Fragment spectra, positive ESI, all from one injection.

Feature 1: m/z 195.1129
70.0659   12.4 = C4H8N+
82.0659   1.1 = C5H8N+
89.0605   1.1
98.0607   2.2 = C5H8NO+ (C5H7NO lost)
108.0450   0.9 = C6H6NO+ (C4H9NO lost)
113.9643   1.2
121.0657   0.5 = C8H9O+ (C2H6N2O lost)
121.0847   1.2
123.0920   0.6 = C7H11N2+ (C3H4O2 lost)
125.0712   0.7 = C6H9N2O+ (C4H6O lost)
135.0921   3.8 = C8H11N2+ (C2H4O2 lost)
136.0762   1.3 = C8H10NO+ (C2H5NO lost)
137.0602   0.7 = C8H9O2+ (C2H6N2 lost)
145.0286   0.8
147.0922   1.9 = C9H11N2+ (CH4O2 lost)
149.0599   1.1 = C9H9O2+ (CH6N2 lost)
149.1079   4.0 = C9H13N2+ (CH2O2 lost)
150.0918   1.2 = C9H12NO+ (CH3NO lost)
153.0547   0.6
159.0921   1.3 = C10H11N2+ (2 H2O lost)
165.1033   0.7 = C9H13N2O+ (CH2O lost)
167.1188   0.6 = C9H15N2O+ (CO lost)
177.0551   4.6
177.1030   12.6 = C10H13N2O+ (H2O lost)
178.0869   3.8 = C10H12NO2+ (NH3 lost)
195.1132   100.0 = C10H15N2O2+ (precursor)
Result: Ion formula C10H15N2O2+; adduct and structure open. Confidence 0.99. It comes off at 8.5 min.
Ranked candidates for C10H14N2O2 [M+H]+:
- O=C1C2CCCN2C(=O)C2CCCN12, p=0.15
- Laccarin, CC(O)=C1C(O)=NC2C1=NCCC2C, p=0.06
- other, p=0.79

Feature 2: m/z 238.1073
90.0558   2.2
120.0813   100.0 = C8H10N+
166.0868   11.6 = C9H12NO2+ (C3H4O2 lost)
178.1063   2.4
192.0669   3.2
192.1024   40.7 = C11H14NO2+ (CH2O2 lost)
196.0975   3.6
220.0972   2.6
238.1085   6.1 = C12H16NO4+ (precursor)
Result: Ion formula C12H16NO4+; adduct and structure open. Confidence 1.00. It comes off at 8.6 min.

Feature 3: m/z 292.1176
81.0341   18.7 = C5H5O+
131.0497   11.0 = C9H7O+
148.0524   26.8 = C9H8O2+•
149.0599   28.6 = C9H9O2+
152.0707   12.3 = C8H10NO2+
158.0604   10.8 = C10H8NO+
163.0753   28.7 = C10H11O2+
171.0424   23.6
186.0559   24.8 = C11H8NO2+
186.0914   10.4 = C12H12NO+
190.0855   14.7
192.0660   11.2 = C10H10NO3+
204.0665   11.4 = C11H10NO3+ (C4H8O2 lost)
204.1021   10.6 = C12H14NO2+ (C3H4O3 lost)
214.0871   34.8 = C13H12NO2+ (C2H6O3 lost)
218.1171   14.4
228.1023   15.3 = C14H14NO2+ (CH2O2 + H2O lost)
230.0562   31.4
232.0974   12.5 = C13H14NO3+ (C2H4O2 lost)
246.1127   100.0 = C14H16NO3+ (CH2O2 lost)
247.1107   11.6
256.0966   36.0
264.1232   11.8
274.0722   23.8
274.1083   40.8 = C15H16NO4+ (H2O lost)
275.1175   12.1
275.1740   14.2
292.1192   99.1 = C15H18NO5+ (precursor)
Result: Ion formula C15H18NO5+; adduct and structure open. Confidence 0.99. It comes off at 8.6 min.

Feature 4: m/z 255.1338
81.0342   3.9
86.0972   15.3 = C5H12N+
105.0341   6.1 = C7H5O+
135.0921   15.3 = C8H11N2+
142.0502   10.2 = C6H8NO3+
147.0921   7.0 = C9H11N2+
149.1078   11.8 = C9H13N2+
152.0625   7.6
152.1073   19.9 = C9H14NO+
153.0699   4.5
155.0860   7.1
159.0921   7.3 = C10H11N2+ (C2H8O4 lost)
165.0703   14.1
165.1028   13.1 = C9H13N2O+ (C3H6O3 lost)
177.1028   100.0 = C10H13N2O+ (C2H6O3 lost)
181.0654   8.4
183.0808   10.4
195.0806   6.9
195.1132   60.1 = C10H15N2O2+ (C2H4O2 lost)
199.0752   4.3
209.0600   4.6
209.1296   7.7 = C11H17N2O2+ (CH2O2 lost)
213.1242   11.4 = C10H17N2O3+ (C2H2O lost)
214.0500   4.6
214.0867   3.8
227.0708   35.6
237.1242   74.5 = C12H17N2O3+ (H2O lost)
255.1364   32.7 = C12H19N2O4+ (precursor)
Result: Likely formula C12H18N2O4 ([M+H]+, ion C12H19N2O4+). Confidence 0.93. It comes off at 8.6 min.

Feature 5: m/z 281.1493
70.0660   3.4 = C4H8N+
86.0970   3.9 = C5H12N+
122.0606   3.0 = C7H8NO+
147.0917   3.3 = C9H11N2+
154.0867   7.6 = C8H12NO2+
161.1078   3.3 = C10H13N2+
168.0652   19.0
175.1236   10.8 = C11H15N2+
177.1029   7.0 = C10H13N2O+
189.0347   5.2
189.1033   4.2 = C11H13N2O+ (C3H8O3 lost)
191.1185   15.2 = C11H15N2O+ (C3H6O3 lost)
194.1188   4.1 = C11H16NO2+ (C3H5NO2 lost)
195.1132   7.7 = C10H15N2O2+ (C4H6O2 lost)
203.1184   5.8 = C12H15N2O+ (C2H6O3 lost)
207.1141   4.2 = C11H15N2O2+ (C3H6O2 lost)
217.1351   3.0 = C13H17N2O+ (CH2O2 + H2O lost)
219.1140   4.9 = C12H15N2O2+ (C2H6O2 lost)
221.1292   37.9 = C12H17N2O2+ (C2H4O2 lost)
222.1516   4.5
233.1289   2.9 = C13H17N2O2+ (CH4O2 lost)
235.1447   16.3 = C13H19N2O2+ (CH2O2 lost)
245.1293   14.8 = C14H17N2O2+ (2 H2O lost)
251.1399   3.7 = C13H19N2O3+ (CH2O lost)
253.1534   2.7
263.0924   5.8
263.1397   26.4 = C14H19N2O3+ (H2O lost)
281.1514   100.0 = C14H21N2O4+ (precursor)
Result: Ion formula C14H21N2O4+; adduct and structure open. May be an in-source fragment. Confidence 0.95. It comes off at 8.7 min.

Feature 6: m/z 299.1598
69.0707   17.2 = C5H9+
70.0659   72.5 = C4H8N+
72.0815   29.5 = C4H10N+
81.0342   19.4 = C5H5O+
86.0972   100.0 = C5H12N+
98.0607   17.0 = C5H8NO+
116.0709   32.5 = C5H10NO2+
140.0710   45.0 = C7H10NO2+
152.1074   20.8 = C9H14NO+
153.0551   30.2 = C8H9O3+
154.0867   46.7 = C8H12NO2+
168.0658   38.4 = C8H10NO3+
183.0781   17.0 = C8H11N2O3+
184.0852   28.0 = C8H12N2O3+•
186.0765   29.5 = C8H12NO4+
199.1085   16.3 = C9H15N2O3+
204.0662   17.3 = C11H10NO3+ (C3H13NO2 lost)
208.1336   18.8 = C12H18NO2+ (C2H5NO3 lost)
212.0351   25.3
239.0950   33.2
253.0976   56.9
253.1542   30.4
254.1402   46.0 = C13H20NO4+ (CH3NO lost)
257.1071   17.2
267.0931   23.0
281.0968   37.2
281.1510   81.3 = C14H21N2O4+ (H2O lost)
281.1878   21.5
Result: Likely formula C14H22N2O5 ([M+H]+, ion C14H23N2O5+). Confidence 0.95. It comes off at 8.7 min.

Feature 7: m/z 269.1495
70.0660   43.4 = C4H8N+
86.0972   2.8
97.0655   5.3 = C6H9O+
98.0972   2.9
105.0707   3.9
121.0227   2.9
139.0871   38.4 = C7H11N2O+
144.1024   100.0 = C7H14NO2+
166.1234   7.9 = C10H16NO+
167.0822   47.9 = C8H11N2O2+
195.1499   15.8 = C11H19N2O+ (C2H2O3 lost)
223.0294   3.1
223.1449   57.9 = C12H19N2O2+ (CH2O2 lost)
241.0842   3.5
241.1558   4.1 = C12H21N2O3+ (CO lost)
251.1397   8.9 = C13H19N2O3+ (H2O lost)
252.1609   2.2
269.1519   29.5 = C13H21N2O4+ (precursor)
Result: Likely formula C13H20N2O4 ([M+H]+, ion C13H21N2O4+). Confidence 0.98. It comes off at 8.7 min.

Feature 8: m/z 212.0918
70.0659   9.0 = C4H8N+
71.0692   2.4
86.0972   7.8
87.1004   5.4
98.0606   2.3
112.0399   9.1 = C5H6NO2+
124.0398   6.5 = C6H6NO2+ (C4H8O2 lost)
135.0921   11.3
149.1076   3.7
166.0866   100.0 = C9H12NO2+ (CH2O2 lost)
167.0903   3.1
177.1028   22.5
184.1528   3.5
194.0816   53.8 = C10H12NO3+ (H2O lost)
195.1133   18.6
212.0918   38.1 = C10H14NO4+ (precursor)
Result: Ion formula C10H14NO4+; adduct and structure open. Confidence 0.98. It comes off at 8.7 min.

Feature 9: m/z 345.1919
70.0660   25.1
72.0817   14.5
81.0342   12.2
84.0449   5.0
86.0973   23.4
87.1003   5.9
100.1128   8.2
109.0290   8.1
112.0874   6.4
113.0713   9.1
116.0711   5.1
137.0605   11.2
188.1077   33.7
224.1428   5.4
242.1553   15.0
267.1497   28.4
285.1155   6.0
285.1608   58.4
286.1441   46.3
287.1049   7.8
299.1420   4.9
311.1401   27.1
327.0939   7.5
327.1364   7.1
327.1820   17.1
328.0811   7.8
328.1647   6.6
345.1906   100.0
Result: Unknown. It comes off at 8.7 min.

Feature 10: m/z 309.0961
69.0343   5.0 = C4H5O+
69.0703   2.7
70.0659   3.1
72.0817   4.4
85.0287   2.7
86.0971   3.6
96.0452   17.3
97.0289   5.7 = C5H5O2+
115.0394   3.2
116.0713   4.4
118.0875   4.3
120.0816   4.4
130.0862   2.4
145.0290   9.6 = C9H5O2+
149.0598   2.9
168.0657   3.9
168.1386   2.4
177.0553   100.0 = C10H9O3+
178.0600   4.6
179.0619   2.5
253.1561   2.5
263.1404   2.8
281.1516   2.4
286.0968   3.0
288.1349   4.0
Result: Ion formula C15H17O7+; adduct and structure open. Confidence 0.95. It comes off at 8.7 min.

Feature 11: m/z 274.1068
81.0342   15.7 = C5H5O+
86.0970   3.4
124.0397   8.5 = C6H6NO2+
126.0556   4.9 = C6H8NO2+
128.1076   6.1
129.1111   6.3
131.0498   4.5 = C9H7O+
151.0758   16.7 = C9H11O2+
158.0605   40.6 = C10H8NO+
172.0759   6.6 = C11H10NO+
186.0554   36.6 = C11H8NO2+ (C4H8O2 lost)
186.0918   10.6 = C12H12NO+ (C3H4O3 lost)
188.0473   5.0
189.0546   3.1 = C11H9O3+ (C4H7NO lost)
196.0760   10.1 = C13H10NO+ (C2H6O3 lost)
202.0874   3.2 = C12H12NO2+ (C3H4O2 lost)
206.0818   7.0 = C11H12NO3+ (C4H4O lost)
210.0923   6.7 = C14H12NO+ (CH2O2 + H2O lost)
214.0867   38.0 = C13H12NO2+ (C2H4O2 lost)
228.0666   2.8 = C13H10NO3+ (C2H6O lost)
228.1025   15.7 = C14H14NO2+ (CH2O2 lost)
232.0978   8.1 = C13H14NO3+ (C2H2O lost)
238.0874   23.7 = C15H12NO2+ (2 H2O lost)
244.0978   4.0 = C14H14NO3+ (CH2O lost)
246.1141   4.1 = C14H16NO3+ (CO lost)
256.0971   70.4 = C15H14NO3+ (H2O lost)
257.0999   3.8
274.1082   100.0 = C15H16NO4+ (precursor)
Result: Ion formula C15H16NO4+; adduct and structure open. Confidence 0.99. It comes off at 8.8 min.

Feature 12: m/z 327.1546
70.0657   5.1 = C4H8N+
72.0816   7.6 = C4H10N+
81.0343   8.6 = C5H5O+
84.0450   6.1 = C4H6NO+
86.0972   16.6 = C5H12N+
152.1075   13.9 = C9H14NO+
166.1240   7.4 = C10H16NO+
168.0662   71.8 = C8H10NO3+
168.1017   4.5
170.0965   5.2 = C12H12N+
177.1025   5.1 = C10H13N2O+
179.0820   4.8 = C9H11N2O2+
182.1186   6.0 = C10H16NO2+
184.0851   10.9 = C8H12N2O3+•
186.0762   4.7 = C8H12NO4+
198.0916   6.3 = C13H12NO+
227.0828   4.6 = C13H11N2O2+
228.0838   11.3
235.1447   10.0 = C13H19N2O2+ (C2H4O4 lost)
237.1599   4.8 = C13H21N2O2+ (C2H2O4 lost)
251.1396   8.8 = C13H19N2O3+ (C2H4O3 lost)
253.1554   34.7 = C13H21N2O3+ (C2H2O3 lost)
255.1344   5.9 = C12H19N2O4+ (C3H4O2 lost)
281.1509   78.2 = C14H21N2O4+ (CH2O2 lost)
297.1458   22.9 = C14H21N2O5+ (CH2O lost)
299.1620   20.2 = C14H23N2O5+ (CO lost)
309.1475   6.4
327.1573   100.0 = C15H23N2O6+ (precursor)
Result: Likely formula C15H22N2O6 ([M+H]+, ion C15H23N2O6+). Confidence 0.83. It comes off at 8.8 min.

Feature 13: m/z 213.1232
61.0292   2.0 = C2H5O2+
70.0659   8.4 = C4H8N+
72.0816   1.6
86.0971   1.7
116.0710   2.1 = C5H10NO2+ (C5H7NO lost)
123.0923   1.9
135.0921   23.4 = C8H11N2+ (C2H6O3 lost)
147.0920   1.8
149.1077   8.6 = C9H13N2+ (CH2O2 + H2O lost)
151.0871   3.3 = C8H11N2O+ (C2H6O2 lost)
153.0553   1.3
159.0927   1.6
160.0524   3.0
165.1028   3.3 = C9H13N2O+ (CH4O2 lost)
167.0905   5.0
170.0578   1.3
171.0657   1.1
177.1028   48.4 = C10H13N2O+ (2 H2O lost)
178.1060   1.4
185.0722   1.1
195.0853   2.0
195.1133   39.6 = C10H15N2O2+ (H2O lost)
196.1166   1.3
213.1238   100.0 = C10H17N2O3+ (precursor)
Result: Ion formula C10H17N2O3+; adduct and structure open. Likely class: Diazines. Confidence 1.00. It comes off at 8.8 min.

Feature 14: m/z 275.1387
70.0659   6.9 = C4H8N+
81.0344   4.8 = C5H5O+
82.0658   12.7 = C5H8N+
84.0451   13.9 = C4H6NO+
86.0971   11.0 = C5H12N+
99.0446   6.7 = C5H7O2+
100.0760   10.1 = C5H10NO+
120.0814   8.8 = C8H10N+
128.1073   5.0 = C7H14NO+
132.1023   4.7 = C6H14NO2+
149.0607   4.7 = C9H9O2+
160.0524   13.2 = C10H8O2+•
176.1075   15.6 = C11H14NO+ (C4H5NO2 lost)
177.1030   7.1 = C10H13N2O+ (C5H6O2 lost)
188.0475   100.0 = C11H8O3+•
189.0553   63.9 = C11H9O3+ (C4H10N2 lost)
215.0850   7.3
229.0889   5.0
229.1346   24.3 = C14H17N2O+ (CH2O2 lost)
230.0822   16.3 = C13H12NO3+ (C2H7N lost)
231.1143   4.5 = C13H15N2O2+ (C2H4O lost)
232.0740   9.2
247.1454   7.2 = C14H19N2O2+ (CO lost)
257.0971   9.1
257.1295   14.3 = C15H17N2O2+ (H2O lost)
258.0775   5.5
258.1129   20.0 = C15H16NO3+ (NH3 lost)
275.1407   58.9 = C15H19N2O3+ (precursor)
Result: Ion formula C15H19N2O3+; adduct and structure open. Confidence 0.97. It comes off at 8.8 min.

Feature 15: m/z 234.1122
81.0343   5.2 = C5H5O+
83.0501   5.0 = C5H7O+
86.0607   4.7 = C4H8NO+
105.0703   5.7 = C8H9+
109.0289   5.4 = C6H5O2+
120.0813   7.7 = C8H10N+
138.0555   38.9 = C7H8NO2+ (C6H8O lost)
152.0762   5.1
156.0665   4.8 = C7H10NO3+ (C6H6 lost)
160.0762   6.2 = C10H10NO+ (C3H6O2 lost)
166.0505   98.4 = C8H8NO3+ (C5H8 lost)
172.0616   3.9
175.0744   4.5
178.0872   4.1 = C10H12NO2+ (C3H4O lost)
188.0716   14.9 = C11H10NO2+ (C2H6O lost)
188.1087   11.7 = C12H14NO+ (CH2O2 lost)
189.0551   18.1 = C11H9O3+ (C2H7N lost)
192.9952   4.1
206.0822   8.5 = C11H12NO3+ (C2H4 lost)
206.1183   8.9 = C12H16NO2+ (CO lost)
207.1140   4.1
216.0664   28.6
216.1028   31.1 = C13H14NO2+ (H2O lost)
216.1237   18.5
216.1595   14.0
217.0504   40.6
217.0982   4.9
234.1134   100.0 = C13H16NO3+ (precursor)
Result: Ion formula C13H16NO3+; adduct and structure open. Confidence 0.97. It comes off at 8.8 min.

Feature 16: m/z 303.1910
70.0659   2.3
72.0816   20.6 = C4H10N+
86.0972   25.4 = C5H12N+
105.0706   2.1
118.0868   13.2 = C5H12NO2+
132.1024   10.4 = C6H14NO2+
144.1024   57.7 = C7H14NO2+
158.1181   100.0 = C8H16NO2+
159.1216   3.2
172.0974   2.9
186.0922   2.4
186.1131   5.0 = C9H16NO3+
258.1117   2.6
275.1403   3.3
285.1254   2.0
Result: Likely formula C14H26N2O5 ([M+H]+, ion C14H27N2O5+). Confidence 0.98. It comes off at 8.8 min.

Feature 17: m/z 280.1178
70.0661   5.3 = C4H8N+
72.0814   3.7
81.0341   3.9
86.0972   100.0 = C5H12N+
87.1005   45.6
120.0816   7.4 = C8H10N+
121.0849   4.1
123.0811   6.5 = C8H11O+
124.0399   4.4 = C6H6NO2+
161.1078   3.9
166.0871   7.2 = C9H12NO2+
166.1230   7.2 = C10H16NO+
167.0906   9.4
168.0643   7.3
175.1240   5.8
191.1187   14.9
192.0661   4.2 = C10H10NO3+ (C4H8O2 lost)
192.1026   3.6
216.1023   4.9 = C13H14NO2+ (CH2O2 + H2O lost)
221.1291   10.4
234.1133   15.0 = C13H16NO3+ (CH2O2 lost)
245.1306   3.3
257.0971   3.4
262.0742   7.5
262.1038   8.6
263.0819   4.3
263.1390   7.5
280.1205   4.6 = C14H18NO5+ (precursor)
Result: Likely formula C14H17NO5 ([M+H]+, ion C14H18NO5+). Confidence 0.91. It comes off at 8.9 min.

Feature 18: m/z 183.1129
95.0498   3.2 = C6H7O+ (C3H8N2O lost)
113.9643   1.6
123.0446   8.9 = C7H7O2+ (C2H8N2 lost)
123.0922   8.9 = C7H11N2+ (C2H4O2 lost)
135.0921   10.7 = C8H11N2+ (CH4O2 lost)
139.0869   3.2 = C7H11N2O+ (C2H4O lost)
140.0472   1.9
151.0470   2.1
155.0709   4.2
160.0524   4.8
165.1027   68.3 = C9H13N2O+ (H2O lost)
183.1131   100.0 = C9H15N2O2+ (precursor)
Result: Ion formula C9H15N2O2+; adduct and structure open. Confidence 0.99. It comes off at 8.9 min.

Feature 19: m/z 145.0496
53.0394   4.5 = C4H5+ (C2H4O4 lost)
55.0187   2.1
57.0342   3.6
62.9300   6.9
71.0500   23.0 = C4H7O+ (C2H2O3 lost)
81.0343   6.2 = C5H5O+ (CH2O2 + H2O lost)
85.0292   6.2 = C4H5O2+ (C2H4O2 lost)
99.0448   100.0 = C5H7O2+ (CH2O2 lost)
101.0239   2.1
103.9563   12.0
121.9668   67.0
122.0192   2.5
127.0395   33.2 = C6H7O3+ (H2O lost)
131.9621   3.0
145.0497   20.0 = C6H9O4+ (precursor)
Result: Ion formula C6H9O4+; adduct and structure open. Confidence 0.99. It comes off at 8.9 min.

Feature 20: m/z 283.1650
70.0660   8.6 = C4H8N+
72.0816   54.2 = C4H10N+
81.0342   5.3 = C5H5O+
86.0972   7.9 = C5H12N+
89.0604   7.0
118.0867   6.7 = C5H12NO2+
121.0290   14.3 = C7H5O2+
124.0762   20.4 = C7H10NO+
137.0603   8.8 = C8H9O2+
138.0919   100.0 = C8H12NO+
139.0871   7.5 = C7H11N2O+
140.1076   20.3 = C8H14NO+
152.0709   13.1 = C8H10NO2+
156.1026   24.1 = C8H14NO2+
163.0873   16.4 = C9H11N2O+
166.0869   10.2 = C9H12NO2+
166.1237   10.2 = C10H16NO+
167.0825   25.6 = C8H11N2O2+
177.1033   4.4 = C10H13N2O+
184.0975   42.5 = C9H14NO3+ (C5H9NO lost)
195.1126   8.9
199.1082   4.7 = C9H15N2O3+ (C5H8O lost)
223.1446   23.3 = C12H19N2O2+ (C2H4O2 lost)
237.1612   6.3 = C13H21N2O2+ (CH2O2 lost)
239.1391   4.9
255.1090   5.7
265.1223   5.6
265.1558   21.5 = C14H21N2O3+ (H2O lost)
Result: Ion formula C14H23N2O4+; adduct and structure open. Confidence 0.98. It comes off at 8.9 min.

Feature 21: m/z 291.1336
70.0660   22.4 = C4H8N+
98.0607   100.0 = C5H8NO+
116.0713   3.0
120.0813   3.6
126.0555   66.3 = C6H8NO2+
194.1183   2.9
214.0868   2.1
245.1292   7.8 = C14H17N2O2+ (CH2O2 lost)
246.1131   2.4
255.1133   4.1 = C15H15N2O2+ (2 H2O lost)
273.1246   5.6 = C15H17N2O3+ (H2O lost)
291.1350   5.8 = C15H19N2O4+ (precursor)
Result: Likely formula C15H18N2O4 ([M+H]+, ion C15H19N2O4+). Confidence 0.97. It comes off at 8.9 min.
Ranked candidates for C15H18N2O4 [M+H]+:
- O=CN1CCCC1C(=O)NC(Cc1ccccc1)C(=O)O (in silico), p=0.19
- O=C(CN1CCCC1=O)NC(Cc1ccccc1)C(=O)O, p=0.14
- other, p=0.67

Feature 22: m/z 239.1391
69.0707   6.3 = C5H9+
70.0659   18.7 = C4H8N+
86.0970   6.4 = C5H12N+
89.0605   21.0
108.0449   7.1 = C6H6NO+
114.0921   17.9 = C6H12NO+
120.0816   13.3 = C8H10N+
121.0849   21.2
126.0556   27.0 = C6H8NO2+
134.0970   28.4 = C9H12N+
136.1126   7.2 = C9H14N+
147.0918   12.3 = C9H11N2+ (C3H8O3 lost)
149.1082   8.9 = C9H13N2+ (C3H6O3 lost)
161.1081   18.0 = C10H13N2+ (C2H6O3 lost)
165.1028   36.8 = C9H13N2O+ (C3H6O2 lost)
177.1028   26.6 = C10H13N2O+ (C2H6O2 lost)
179.1189   42.4 = C10H15N2O+ (C2H4O2 lost)
182.1185   14.3 = C10H16NO2+ (C2H3NO lost)
183.1493   9.2 = C10H19N2O+ (C2O2 lost)
193.1059   15.4
194.1179   24.2 = C11H16NO2+ (CH3NO lost)
195.1135   58.7 = C10H15N2O2+ (C2H4O lost)
197.1294   21.0 = C10H17N2O2+ (C2H2O lost)
211.1454   13.7 = C11H19N2O2+ (CO lost)
221.0447   6.2
221.1319   16.3
222.1133   6.6 = C12H16NO3+ (NH3 lost)
239.1406   100.0 = C12H19N2O3+ (precursor)
Result: Best ion formula, uncertain: C12H19N2O3+. Confidence 0.84. It comes off at 8.9 min.

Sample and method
Source given for the study: cereal vinegar sediment (food)
Instrument: Q Exactive HF-X
Study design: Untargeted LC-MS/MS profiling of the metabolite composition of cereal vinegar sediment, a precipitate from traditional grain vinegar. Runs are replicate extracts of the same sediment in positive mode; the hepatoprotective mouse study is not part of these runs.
Method: positive mode, HSS T3, Q Exactive HF-X
Material: cereal vinegar sediment
Extract: 80% methanol
Dataset: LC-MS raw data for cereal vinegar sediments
